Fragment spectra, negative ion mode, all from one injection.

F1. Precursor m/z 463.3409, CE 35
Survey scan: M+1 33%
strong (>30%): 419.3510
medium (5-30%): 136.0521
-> Ion formula C28H47O5-; adduct and structure open. Confidence 0.98. Retention time: 162 s.
Fragment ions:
  m/z 419.3510 C27H47O3-

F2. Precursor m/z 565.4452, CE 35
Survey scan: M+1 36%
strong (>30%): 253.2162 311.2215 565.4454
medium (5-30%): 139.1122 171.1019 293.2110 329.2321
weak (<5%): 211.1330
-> Ion formula C34H61O6-; adduct and structure open. Confidence 0.98. Retention time: 162 s.
Fragment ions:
  m/z 139.1122 C9H15O-
  m/z 171.1019 C9H15O3-
  m/z 211.1330 C12H19O3-
  m/z 253.2162 C16H29O2-
  m/z 293.2110 C18H29O3-
  m/z 311.2215 C18H31O4-
  m/z 329.2321 C18H33O5-
  m/z 565.4454 C34H61O6- precursor

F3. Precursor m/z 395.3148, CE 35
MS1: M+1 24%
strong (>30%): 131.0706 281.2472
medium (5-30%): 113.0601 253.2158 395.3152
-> C24H43O4-; most likely C24H44O4 as [M-H]-. No structure assigned. Class: Fatty Acyls. Confidence 0.95. Retention time: 163 s.
Fragment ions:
  m/z 113.0601 C6H9O2-
  m/z 131.0706 C6H11O3-
  m/z 253.2158 C16H29O2-
  m/z 281.2472 C18H33O2-
  m/z 395.3152 C24H43O4- precursor

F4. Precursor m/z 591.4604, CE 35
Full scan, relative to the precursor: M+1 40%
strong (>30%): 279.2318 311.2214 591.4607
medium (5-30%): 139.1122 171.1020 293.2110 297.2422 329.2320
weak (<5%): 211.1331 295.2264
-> Ion formula C36H63O6-; adduct and structure open. Confidence 0.99. Retention time: 163 s.
Fragment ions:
  m/z 139.1122 C9H15O-
  m/z 171.1020 C9H15O3-
  m/z 211.1331 C12H19O3-
  m/z 279.2318 C18H31O2-
  m/z 293.2110 C18H29O3-
  m/z 295.2264 C18H31O3-
  m/z 297.2422 C18H33O3-
  m/z 311.2214 C18H31O4-
  m/z 329.2320 C18H33O5-
  m/z 591.4607 C36H63O6- precursor

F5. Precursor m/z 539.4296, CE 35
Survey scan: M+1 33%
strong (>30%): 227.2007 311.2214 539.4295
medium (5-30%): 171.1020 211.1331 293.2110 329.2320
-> Ion formula C32H59O6-; adduct and structure open. Confidence 0.92. Retention time: 164 s.
Fragment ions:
  m/z 171.1020 C9H15O3-
  m/z 211.1331 C12H19O3-
  m/z 227.2007 C14H27O2-
  m/z 293.2110 C18H29O3-
  m/z 311.2214 C18H31O4-
  m/z 329.2320 C18H33O5-
  m/z 539.4295 C32H59O6- precursor

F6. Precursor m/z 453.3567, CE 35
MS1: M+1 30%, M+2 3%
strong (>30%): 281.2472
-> Ion formula C27H49O5-; adduct and structure open. Confidence 0.98. Retention time: 165 s.
Fragment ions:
  m/z 281.2472 C18H33O2-

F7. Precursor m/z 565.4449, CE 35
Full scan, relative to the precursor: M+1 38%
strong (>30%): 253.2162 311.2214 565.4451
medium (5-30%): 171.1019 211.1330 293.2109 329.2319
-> Ion formula C34H61O6-; adduct and structure open. Class: Fatty Acyls. Confidence 0.98. Retention time: 165 s.
Fragment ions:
  m/z 171.1019 C9H15O3-
  m/z 211.1330 C12H19O3-
  m/z 253.2162 C16H29O2-
  m/z 293.2109 C18H29O3-
  m/z 311.2214 C18H31O4-
  m/z 329.2319 C18H33O5-
  m/z 565.4451 C34H61O6- precursor

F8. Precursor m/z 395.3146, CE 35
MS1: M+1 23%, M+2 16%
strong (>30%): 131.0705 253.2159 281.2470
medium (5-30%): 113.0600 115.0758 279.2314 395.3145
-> C24H43O4-; most likely C24H44O4 as [M-H]-. No structure assigned. Confidence 0.92. Retention time: 166 s.
Fragment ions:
  m/z 113.0600 C6H9O2-
  m/z 115.0758 C6H11O2-
  m/z 131.0705 C6H11O3-
  m/z 253.2159 C16H29O2-
  m/z 279.2314 C18H31O2-
  m/z 281.2470 C18H33O2-
  m/z 395.3145 C24H43O4- precursor

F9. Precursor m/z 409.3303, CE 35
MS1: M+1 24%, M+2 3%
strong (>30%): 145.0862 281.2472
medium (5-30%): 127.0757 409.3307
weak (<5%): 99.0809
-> C25H45O4-; most likely C25H46O4 as [M-H]-. No structure assigned. Confidence 0.99. Retention time: 167 s.
Fragment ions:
  m/z 99.0809 C6H11O-
  m/z 127.0757 C7H11O2-
  m/z 145.0862 C7H13O3-
  m/z 281.2472 C18H33O2-
  m/z 409.3307 C25H45O4- precursor

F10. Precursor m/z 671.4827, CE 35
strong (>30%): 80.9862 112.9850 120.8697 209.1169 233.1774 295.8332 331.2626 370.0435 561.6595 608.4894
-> Not annotated. Retention time: 167 s.

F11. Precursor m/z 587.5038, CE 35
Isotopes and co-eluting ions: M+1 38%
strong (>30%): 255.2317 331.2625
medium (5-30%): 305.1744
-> Ion formula C38H67O4-; adduct and structure open. Confidence 1.00. Retention time: 168 s.
Fragment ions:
  m/z 255.2317 C16H31O2-
  m/z 305.1744 C18H25O4-
  m/z 331.2625 C22H35O2-

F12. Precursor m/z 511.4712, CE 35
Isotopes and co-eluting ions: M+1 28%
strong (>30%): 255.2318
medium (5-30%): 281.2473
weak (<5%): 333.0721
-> Ion formula C32H63O4-; adduct and structure open. Confidence 0.97. Retention time: 168 s.
Fragment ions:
  m/z 255.2318 C16H31O2-
  m/z 281.2473 C18H33O2-

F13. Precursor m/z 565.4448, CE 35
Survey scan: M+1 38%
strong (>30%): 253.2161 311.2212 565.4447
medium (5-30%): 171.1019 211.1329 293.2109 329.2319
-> Ion formula C34H61O6-; adduct and structure open. Confidence 0.98. Retention time: 168 s.
Fragment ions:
  m/z 171.1019 C9H15O3-
  m/z 211.1329 C12H19O3-
  m/z 253.2161 C16H29O2-
  m/z 293.2109 C18H29O3-
  m/z 311.2212 C18H31O4-
  m/z 329.2319 C18H33O5-
  m/z 565.4447 C34H61O6- precursor

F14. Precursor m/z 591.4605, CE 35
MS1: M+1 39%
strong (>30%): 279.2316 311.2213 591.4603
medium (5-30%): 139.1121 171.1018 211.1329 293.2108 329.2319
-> Ion formula C36H63O6-; adduct and structure open. Class: Fatty Acyls. Confidence 1.00. Retention time: 168 s.
Fragment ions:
  m/z 139.1121 C9H15O-
  m/z 171.1018 C9H15O3-
  m/z 211.1329 C12H19O3-
  m/z 279.2316 C18H31O2-
  m/z 293.2108 C18H29O3-
  m/z 311.2213 C18H31O4-
  m/z 329.2319 C18H33O5-
  m/z 591.4603 C36H63O6- precursor

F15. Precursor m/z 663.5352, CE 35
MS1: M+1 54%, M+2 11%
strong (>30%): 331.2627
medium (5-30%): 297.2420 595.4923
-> Ion formula C44H71O4-; adduct and structure open. Class: Fatty Acyls. Confidence 0.99. Retention time: 170 s.
Fragment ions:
  m/z 297.2420 C18H33O3-
  m/z 331.2627 C22H35O2-

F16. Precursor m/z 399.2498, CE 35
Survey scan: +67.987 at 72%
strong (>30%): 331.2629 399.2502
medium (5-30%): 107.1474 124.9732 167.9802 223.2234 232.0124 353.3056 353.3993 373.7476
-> Unassigned. Retention time: 170 s.

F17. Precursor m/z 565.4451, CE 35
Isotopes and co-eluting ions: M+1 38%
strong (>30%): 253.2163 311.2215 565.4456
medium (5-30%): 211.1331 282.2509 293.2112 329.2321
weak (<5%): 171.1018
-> Ion formula C34H61O6-; adduct and structure open. Confidence 0.98. Retention time: 171 s.
Fragment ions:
  m/z 171.1018 C9H15O3-
  m/z 211.1331 C12H19O3-
  m/z 253.2163 C16H29O2-
  m/z 293.2112 C18H29O3-
  m/z 311.2215 C18H31O4-
  m/z 329.2321 C18H33O5-
  m/z 565.4456 C34H61O6- precursor

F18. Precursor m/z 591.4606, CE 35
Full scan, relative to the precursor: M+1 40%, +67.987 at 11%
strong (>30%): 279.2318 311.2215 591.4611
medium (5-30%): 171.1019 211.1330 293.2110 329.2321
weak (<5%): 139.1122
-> Ion formula C36H63O6-; adduct and structure open. Class: Fatty Acyls. Confidence 1.00. Retention time: 172 s.
Fragment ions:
  m/z 139.1122 C9H15O-
  m/z 171.1019 C9H15O3-
  m/z 211.1330 C12H19O3-
  m/z 279.2318 C18H31O2-
  m/z 293.2110 C18H29O3-
  m/z 311.2215 C18H31O4-
  m/z 329.2321 C18H33O5-
  m/z 591.4611 C36H63O6- precursor

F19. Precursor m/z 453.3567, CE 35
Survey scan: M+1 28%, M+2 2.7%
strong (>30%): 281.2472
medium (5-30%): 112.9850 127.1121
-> Ion formula C27H49O5-; adduct and structure open. Confidence 0.98. Retention time: 172 s.
Fragment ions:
  m/z 127.1121 C8H15O-
  m/z 281.2472 C18H33O2-

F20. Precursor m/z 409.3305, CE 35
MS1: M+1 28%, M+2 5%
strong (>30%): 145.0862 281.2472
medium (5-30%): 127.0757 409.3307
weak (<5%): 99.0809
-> C25H45O4-; most likely C25H46O4 as [M-H]-. No structure assigned. Confidence 0.99. Retention time: 173 s.
Fragment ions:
  m/z 99.0809 C6H11O-
  m/z 127.0757 C7H11O2-
  m/z 145.0862 C7H13O3-
  m/z 281.2472 C18H33O2-
  m/z 409.3307 C25H45O4- precursor

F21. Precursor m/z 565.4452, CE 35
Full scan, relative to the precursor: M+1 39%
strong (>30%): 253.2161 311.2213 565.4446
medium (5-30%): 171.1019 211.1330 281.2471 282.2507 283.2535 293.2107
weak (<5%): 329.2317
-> Ion formula C34H61O6-; adduct and structure open. Confidence 0.98. Retention time: 174 s.
Fragment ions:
  m/z 171.1019 C9H15O3-
  m/z 211.1330 C12H19O3-
  m/z 253.2161 C16H29O2-
  m/z 281.2471 C18H33O2-
  m/z 293.2107 C18H29O3-
  m/z 311.2213 C18H31O4-
  m/z 329.2317 C18H33O5-
  m/z 565.4446 C34H61O6- precursor

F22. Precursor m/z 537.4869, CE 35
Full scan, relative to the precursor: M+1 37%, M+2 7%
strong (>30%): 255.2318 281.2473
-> Ion formula C34H65O4-; adduct and structure open. Class: Fatty Acyls. Confidence 0.99. Retention time: 174 s.
Fragment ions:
  m/z 255.2318 C16H31O2-
  m/z 281.2473 C18H33O2-

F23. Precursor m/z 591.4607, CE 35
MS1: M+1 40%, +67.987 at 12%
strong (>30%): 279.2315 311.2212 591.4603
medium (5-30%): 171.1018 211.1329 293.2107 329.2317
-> Ion formula C36H63O6-; adduct and structure open. Confidence 1.00. Retention time: 175 s.
Fragment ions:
  m/z 171.1018 C9H15O3-
  m/z 211.1329 C12H19O3-
  m/z 279.2315 C18H31O2-
  m/z 293.2107 C18H29O3-
  m/z 311.2212 C18H31O4-
  m/z 329.2317 C18H33O5-
  m/z 591.4603 C36H63O6- precursor

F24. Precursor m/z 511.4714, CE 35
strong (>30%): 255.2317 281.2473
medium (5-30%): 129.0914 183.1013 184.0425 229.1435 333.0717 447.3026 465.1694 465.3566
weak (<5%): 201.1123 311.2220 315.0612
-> Ion formula C32H63O4-; adduct and structure open. Confidence 0.97. Retention time: 175 s.
Fragment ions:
  m/z 129.0914 C7H13O2-
  m/z 183.1013 C10H15O3-
  m/z 201.1123 C10H17O4-
  m/z 229.1435 C12H21O4-
  m/z 255.2317 C16H31O2-
  m/z 281.2473 C18H33O2-

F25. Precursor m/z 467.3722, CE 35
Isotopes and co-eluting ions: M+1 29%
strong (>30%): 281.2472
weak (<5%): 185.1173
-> C28H51O5-; most likely C28H52O5 as [M-H]-. No structure assigned. Confidence 0.94. Retention time: 175 s.
Candidates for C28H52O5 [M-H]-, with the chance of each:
  CCCCCCCCC=CCCCCCCCC(=O)OC(CCCCCCCO)CC(=O)O (in silico) 5%
  CCCCCCCCC=CCCCCCCCC(=O)OC(CCCCCC(C)O)CC(=O)O (in silico) 3%
  something else 92%
Fragment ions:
  m/z 185.1173 C10H17O3-
  m/z 281.2472 C18H33O2-

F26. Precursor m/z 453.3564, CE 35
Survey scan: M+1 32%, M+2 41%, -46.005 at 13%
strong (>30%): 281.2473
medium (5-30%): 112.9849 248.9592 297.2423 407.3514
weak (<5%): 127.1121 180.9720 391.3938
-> Ion formula C27H49O5-; adduct and structure open. Confidence 0.98. Retention time: 176 s.
Fragment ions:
  m/z 127.1121 C8H15O-
  m/z 281.2473 C18H33O2-
  m/z 297.2423 C18H33O3-
  m/z 407.3514 C26H47O3-

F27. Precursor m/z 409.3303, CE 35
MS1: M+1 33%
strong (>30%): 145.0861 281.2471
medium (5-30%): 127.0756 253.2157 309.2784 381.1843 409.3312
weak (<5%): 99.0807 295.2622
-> C25H45O4-; most likely C25H46O4 as [M-H]-. No structure assigned. Confidence 0.97. Retention time: 176 s.
Fragment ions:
  m/z 99.0807 C6H11O-
  m/z 127.0756 C7H11O2-
  m/z 145.0861 C7H13O3-
  m/z 253.2157 C16H29O2-
  m/z 281.2471 C18H33O2-
  m/z 295.2622 C19H35O2-
  m/z 309.2784 C20H37O2-
  m/z 409.3312 C25H45O4- precursor

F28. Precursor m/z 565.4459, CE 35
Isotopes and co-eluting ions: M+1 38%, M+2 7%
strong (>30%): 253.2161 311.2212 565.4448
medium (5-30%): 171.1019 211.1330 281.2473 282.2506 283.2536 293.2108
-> Ion formula C34H61O6-; adduct and structure open. Class: Fatty Acyls. Confidence 0.98. Retention time: 177 s.
Fragment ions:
  m/z 171.1019 C9H15O3-
  m/z 211.1330 C12H19O3-
  m/z 253.2161 C16H29O2-
  m/z 281.2473 C18H33O2-
  m/z 293.2108 C18H29O3-
  m/z 311.2212 C18H31O4-
  m/z 565.4448 C34H61O6- precursor

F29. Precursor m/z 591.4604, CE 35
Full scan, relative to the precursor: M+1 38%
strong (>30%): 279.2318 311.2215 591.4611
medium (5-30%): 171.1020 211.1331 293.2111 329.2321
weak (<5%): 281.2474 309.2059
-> Ion formula C36H63O6-; adduct and structure open. Class: Fatty Acyls. Confidence 1.00. Retention time: 178 s.
Fragment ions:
  m/z 171.1020 C9H15O3-
  m/z 211.1331 C12H19O3-
  m/z 279.2318 C18H31O2-
  m/z 281.2474 C18H33O2-
  m/z 293.2111 C18H29O3-
  m/z 309.2059 C18H29O4-
  m/z 311.2215 C18H31O4-
  m/z 329.2321 C18H33O5-
  m/z 591.4611 C36H63O6- precursor

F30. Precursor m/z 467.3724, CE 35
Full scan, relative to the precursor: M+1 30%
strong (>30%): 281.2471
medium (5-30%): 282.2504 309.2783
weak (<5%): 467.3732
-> C28H51O5-; most likely C28H52O5 as [M-H]-. No structure assigned. Confidence 0.94. Retention time: 179 s.
Candidates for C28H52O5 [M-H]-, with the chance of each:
  CCCCCCCCC=CCCCCCCCC(=O)OC(CCCCCCCO)CC(=O)O (in silico) 5%
  CCCCCCCCC=CCCCCCCCC(=O)OC(CCCCCC(C)O)CC(=O)O (in silico) 3%
  something else 92%
Fragment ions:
  m/z 281.2471 C18H33O2-
  m/z 309.2783 C20H37O2-
  m/z 467.3732 C28H51O5- precursor

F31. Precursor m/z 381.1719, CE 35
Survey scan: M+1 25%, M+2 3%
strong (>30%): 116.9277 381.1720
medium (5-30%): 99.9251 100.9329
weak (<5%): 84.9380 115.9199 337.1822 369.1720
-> Unassigned. Retention time: 179 s.

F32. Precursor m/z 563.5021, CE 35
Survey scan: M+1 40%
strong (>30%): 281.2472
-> Ion formula C36H67O4-; adduct and structure open. Confidence 0.95. Retention time: 180 s.
Fragment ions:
  m/z 281.2472 C18H33O2-

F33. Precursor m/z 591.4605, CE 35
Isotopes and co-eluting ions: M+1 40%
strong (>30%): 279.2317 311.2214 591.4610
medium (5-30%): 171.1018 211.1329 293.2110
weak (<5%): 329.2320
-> Ion formula C36H63O6-; adduct and structure open. Confidence 1.00. Retention time: 181 s.
Fragment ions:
  m/z 171.1018 C9H15O3-
  m/z 211.1329 C12H19O3-
  m/z 279.2317 C18H31O2-
  m/z 293.2110 C18H29O3-
  m/z 311.2214 C18H31O4-
  m/z 329.2320 C18H33O5-
  m/z 591.4610 C36H63O6- precursor

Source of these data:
Species: Homo sapiens
Instrument: Obitrap ID-X Tribrid
Sample: time: 872 days post-mortem; clinical group: deceased body donor; decomposition stage: Skeletonised; material: tibial bone; method: HILIC, negative ESI, metabolomics
Title: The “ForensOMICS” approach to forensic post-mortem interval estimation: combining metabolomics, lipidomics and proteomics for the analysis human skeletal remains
